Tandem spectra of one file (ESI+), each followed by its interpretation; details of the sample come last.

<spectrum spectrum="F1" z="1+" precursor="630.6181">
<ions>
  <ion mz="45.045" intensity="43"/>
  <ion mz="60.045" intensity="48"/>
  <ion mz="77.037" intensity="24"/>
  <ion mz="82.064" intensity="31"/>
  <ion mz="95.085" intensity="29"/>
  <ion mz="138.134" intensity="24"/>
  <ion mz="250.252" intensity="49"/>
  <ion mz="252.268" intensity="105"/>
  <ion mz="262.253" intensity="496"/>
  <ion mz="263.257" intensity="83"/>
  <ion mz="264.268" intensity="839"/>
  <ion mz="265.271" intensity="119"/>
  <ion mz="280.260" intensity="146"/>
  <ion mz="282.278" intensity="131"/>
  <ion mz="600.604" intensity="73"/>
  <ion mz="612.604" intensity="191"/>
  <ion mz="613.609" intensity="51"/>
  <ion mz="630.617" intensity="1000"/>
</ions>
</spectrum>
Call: Cer 42:2;O2, C42H81NO3, [M+H-H2O]+; ceramide by its class-specific fragments. Sum composition; the individual chains are not resolved. tR 0.9 min.
Annotated peaks: 630.617 C42H80NO2+ precursor; 612.604 C42H78NO+ (H2O lost); 600.604 C41H78NO+ (CH2O lost); 282.278 C18H36NO+; 264.268 C18H34N+; 262.253 C18H32N+; 252.268 C17H34N+; 250.252 C17H32N+; 60.045 C2H6NO+

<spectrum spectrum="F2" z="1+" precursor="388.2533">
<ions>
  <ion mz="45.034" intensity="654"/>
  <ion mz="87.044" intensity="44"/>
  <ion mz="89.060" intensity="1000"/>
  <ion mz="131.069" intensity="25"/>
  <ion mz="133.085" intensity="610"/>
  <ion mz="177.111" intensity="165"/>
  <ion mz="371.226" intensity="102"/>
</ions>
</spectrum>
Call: Octaethylene glycol, OCCOCCOCCOCCOCCOCCOCCOCCO or a close isomer (C16H34O9, [M+NH4]+). tR 1.9 min.
Candidates for C16H34O9 [M+NH4]+, with the chance of each: Octaethylene glycol, OCCOCCOCCOCCOCCOCCOCCOCCO: 44%; other: 56%
Annotated peaks: 371.226 C16H35O9+ (NH3 lost); 177.111 C8H17O4+; 133.085 C6H13O3+; 89.060 C4H9O2+; 87.044 C4H7O2+; 45.034 C2H5O+

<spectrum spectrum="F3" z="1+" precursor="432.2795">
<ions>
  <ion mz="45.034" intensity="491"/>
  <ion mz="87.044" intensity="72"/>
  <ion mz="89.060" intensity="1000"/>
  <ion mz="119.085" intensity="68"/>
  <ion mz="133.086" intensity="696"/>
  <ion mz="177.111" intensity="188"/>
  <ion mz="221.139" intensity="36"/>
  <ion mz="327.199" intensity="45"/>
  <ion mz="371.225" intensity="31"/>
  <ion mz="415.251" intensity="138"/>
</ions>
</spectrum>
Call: Nonaethylene glycol, OCCOCCOCCOCCOCCOCCOCCOCCOCCO or a close isomer (C18H38O10, [M+NH4]+). Class: Organooxygen compounds. tR 2.0 min.
Candidates for C18H38O10 [M+NH4]+, with the chance of each: Nonaethylene glycol, OCCOCCOCCOCCOCCOCCOCCOCCOCCO: 43%; other: 57%
Annotated peaks: 415.251 C18H39O10+ (NH3 lost); 327.199 C14H31O8+; 177.111 C8H17O4+; 133.086 C6H13O3+; 119.085 C9H11+; 89.060 C4H9O2+; 87.044 C4H7O2+; 45.034 C2H5O+

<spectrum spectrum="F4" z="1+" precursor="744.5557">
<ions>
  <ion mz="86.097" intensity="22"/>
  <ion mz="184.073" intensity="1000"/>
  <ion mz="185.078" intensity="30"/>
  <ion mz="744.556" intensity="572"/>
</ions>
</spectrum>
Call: Ion C41H79NO8P+, likely [M+H]+ of C41H78NO8P; structure open. Class: Glycerophospholipids. tR 4.2 min.
Annotated peaks: 744.556 C41H79NO8P+ precursor; 184.073 C5H15NO4P+

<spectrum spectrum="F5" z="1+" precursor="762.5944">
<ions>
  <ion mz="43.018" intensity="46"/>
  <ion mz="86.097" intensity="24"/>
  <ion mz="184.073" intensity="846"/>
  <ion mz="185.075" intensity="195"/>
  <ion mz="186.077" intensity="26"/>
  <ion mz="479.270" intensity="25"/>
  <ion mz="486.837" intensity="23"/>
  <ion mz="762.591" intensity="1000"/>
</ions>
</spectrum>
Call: phosphatidylcholine; PC 34:0; C42H84NO8P; [M+H]+. tR 4.5 min.
Annotated peaks: 762.591 C42H85NO8P+ precursor; 184.073 C5H15NO4P+; 43.018 C2H3O+

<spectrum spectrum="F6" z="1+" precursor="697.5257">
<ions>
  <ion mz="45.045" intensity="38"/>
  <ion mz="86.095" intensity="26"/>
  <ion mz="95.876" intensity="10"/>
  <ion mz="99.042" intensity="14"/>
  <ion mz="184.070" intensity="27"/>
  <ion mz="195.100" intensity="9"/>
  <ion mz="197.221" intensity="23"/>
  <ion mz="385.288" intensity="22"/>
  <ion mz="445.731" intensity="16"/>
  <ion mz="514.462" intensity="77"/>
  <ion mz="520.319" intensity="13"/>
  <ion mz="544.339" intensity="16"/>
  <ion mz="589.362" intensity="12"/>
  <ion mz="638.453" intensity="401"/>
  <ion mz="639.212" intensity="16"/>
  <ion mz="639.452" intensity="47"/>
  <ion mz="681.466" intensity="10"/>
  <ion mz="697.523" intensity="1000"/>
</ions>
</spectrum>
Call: Ion C37H75N2NaO6P+, likely [M+Na]+ of C37H75N2O6P; structure open. Class: Sphingolipids. tR 8.4 min.
Annotated peaks: 697.523 C37H75N2NaO6P+ precursor; 638.453 C34H66NNaO6P+ (C3H9N lost); 514.462 C34H60NO2+

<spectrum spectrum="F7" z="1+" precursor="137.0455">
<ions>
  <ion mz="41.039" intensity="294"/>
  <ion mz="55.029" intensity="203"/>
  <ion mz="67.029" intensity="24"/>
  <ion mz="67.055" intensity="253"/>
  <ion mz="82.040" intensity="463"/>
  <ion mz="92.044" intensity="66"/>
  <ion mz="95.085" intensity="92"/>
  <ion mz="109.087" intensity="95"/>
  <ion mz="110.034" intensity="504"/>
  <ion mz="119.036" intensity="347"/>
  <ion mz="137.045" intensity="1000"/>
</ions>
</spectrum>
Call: Ion C5H5N4O+, likely [M+H]+ of C5H4N4O; structure open. tR 10.5 min.
Candidates for C5H4N4O [M+H]+, with the chance of each: Hypoxanthine, Oc1ncnc2nc[nH]c12: 33%; Allopurinol, Oc1ncnc2n[nH]cc12: 11%; 8H-purin-2-ol, Oc1ncc2c(n1)=NCN=2: 5%; other: 51%
Annotated peaks: 137.045 C5H5N4O+ precursor; 119.036 C5H3N4+ (H2O lost); 110.034 C4H4N3O+ (HCN lost); 82.040 C3H4N3+ (C2HNO lost); 67.029 C3H3N2+ (C2H2N2O lost); 55.029 C2H3N2+ (C3H2N2O lost); 41.039 C3H5+ (C2N4O lost)

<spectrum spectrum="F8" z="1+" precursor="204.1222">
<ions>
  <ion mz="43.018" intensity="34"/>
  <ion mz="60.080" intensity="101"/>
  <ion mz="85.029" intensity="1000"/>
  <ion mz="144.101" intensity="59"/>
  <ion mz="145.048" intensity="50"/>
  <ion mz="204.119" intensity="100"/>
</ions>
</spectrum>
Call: Putatively Acetylcarnitine (C9H17NO4, [M+H]+): CC(=O)OC(CC(=O)[O-])C[N+](C)(C)C. tR 13.7 min.
Annotated peaks: 145.048 C6H9O4+ (C3H9N lost); 144.101 C7H14NO2+ (C2H4O2 lost); 85.029 C4H5O2+ acylcarnitine marker; 60.080 C3H10N+ protonated trimethylamine; 43.018 C2H3O+

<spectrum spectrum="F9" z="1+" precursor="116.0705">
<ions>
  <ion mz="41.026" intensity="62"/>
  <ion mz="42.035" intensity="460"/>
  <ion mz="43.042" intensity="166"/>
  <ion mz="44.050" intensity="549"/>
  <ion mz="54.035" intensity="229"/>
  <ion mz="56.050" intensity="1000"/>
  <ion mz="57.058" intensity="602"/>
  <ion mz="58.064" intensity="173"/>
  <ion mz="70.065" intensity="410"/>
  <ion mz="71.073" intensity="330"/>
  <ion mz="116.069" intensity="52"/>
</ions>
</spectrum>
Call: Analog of 1-(dimethylamino)cyclopropanecarboxylic acid (CN(C)C1(C(=O)O)CC1); mass difference -14.0157, -CH2. (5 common, 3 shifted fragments) That gives C5H9NO2 ([M+H]+). Suggests one CH2 fewer (demethylated form or lower homolog). The link is tentative. tR 13.8 min.
Annotated peaks: 116.069 C5H10NO2+ precursor; 70.065 C4H8N+ (CH2O2 lost); 58.064 C3H8N+ (C2H2O2 lost); 56.050 C3H6N+ (C2H4O2 lost); 44.050 C2H6N+ (C3H4O2 lost); 42.035 C2H4N+ (C3H6O2 lost)

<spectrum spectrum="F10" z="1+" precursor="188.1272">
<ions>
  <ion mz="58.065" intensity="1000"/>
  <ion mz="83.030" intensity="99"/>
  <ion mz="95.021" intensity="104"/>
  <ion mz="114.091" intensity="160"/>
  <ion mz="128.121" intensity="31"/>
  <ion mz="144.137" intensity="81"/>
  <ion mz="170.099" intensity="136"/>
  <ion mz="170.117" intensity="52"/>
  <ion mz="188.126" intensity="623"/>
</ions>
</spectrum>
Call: Ion formula C9H18NO3+; adduct and structure open. tR 14.2 min.
Annotated peaks: 188.126 C9H18NO3+ precursor; 170.117 C9H16NO2+ (H2O lost); 114.091 C6H12NO+ (C3H6O2 lost); 58.065 C3H8N+

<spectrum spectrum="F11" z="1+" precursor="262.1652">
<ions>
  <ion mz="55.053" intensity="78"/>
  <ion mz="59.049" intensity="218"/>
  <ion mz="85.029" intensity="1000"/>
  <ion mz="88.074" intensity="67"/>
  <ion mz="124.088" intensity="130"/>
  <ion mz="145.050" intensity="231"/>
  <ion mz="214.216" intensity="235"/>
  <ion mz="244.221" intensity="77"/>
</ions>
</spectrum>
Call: Ion formula C12H24NO5+; adduct and structure open. tR 14.3 min.
Annotated peaks: 145.050 C6H9O4+; 85.029 C4H5O2+; 59.049 C3H7O+; 55.053 C4H7+

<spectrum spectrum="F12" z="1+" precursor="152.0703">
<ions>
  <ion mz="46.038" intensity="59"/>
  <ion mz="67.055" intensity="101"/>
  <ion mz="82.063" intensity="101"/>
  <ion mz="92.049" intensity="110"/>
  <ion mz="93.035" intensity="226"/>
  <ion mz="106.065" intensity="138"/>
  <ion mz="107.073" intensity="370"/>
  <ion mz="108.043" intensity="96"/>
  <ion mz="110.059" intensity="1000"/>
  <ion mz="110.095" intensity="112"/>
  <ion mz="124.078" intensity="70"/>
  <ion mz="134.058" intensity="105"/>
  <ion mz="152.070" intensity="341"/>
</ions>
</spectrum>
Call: Ion C8H10NO2+, likely [M+H]+ of C8H9NO2; structure open. tR 17.8 min.
Candidates for C8H9NO2 [M+H]+, with the chance of each: N-[(E)-2-(furan-3-yl)ethenyl]acetamide, CC(=O)NC=Cc1ccoc1: 10%; Acetaminophen, CC(=O)Nc1ccc(O)cc1: 5%; 3-Acetamidophenol, CC(=O)Nc1cccc(O)c1: 4%; other: 81%
Annotated peaks: 152.070 C8H10NO2+ precursor; 110.059 C6H8NO+ (C2H2O lost); 107.073 C7H9N+•; 106.065 C7H8N+ (CH2O2 lost); 92.049 C6H6N+ (C2H4O2 lost)

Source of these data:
Species: Homo sapiens
Acquired on: 6545 Q-TOF LC/MS
Data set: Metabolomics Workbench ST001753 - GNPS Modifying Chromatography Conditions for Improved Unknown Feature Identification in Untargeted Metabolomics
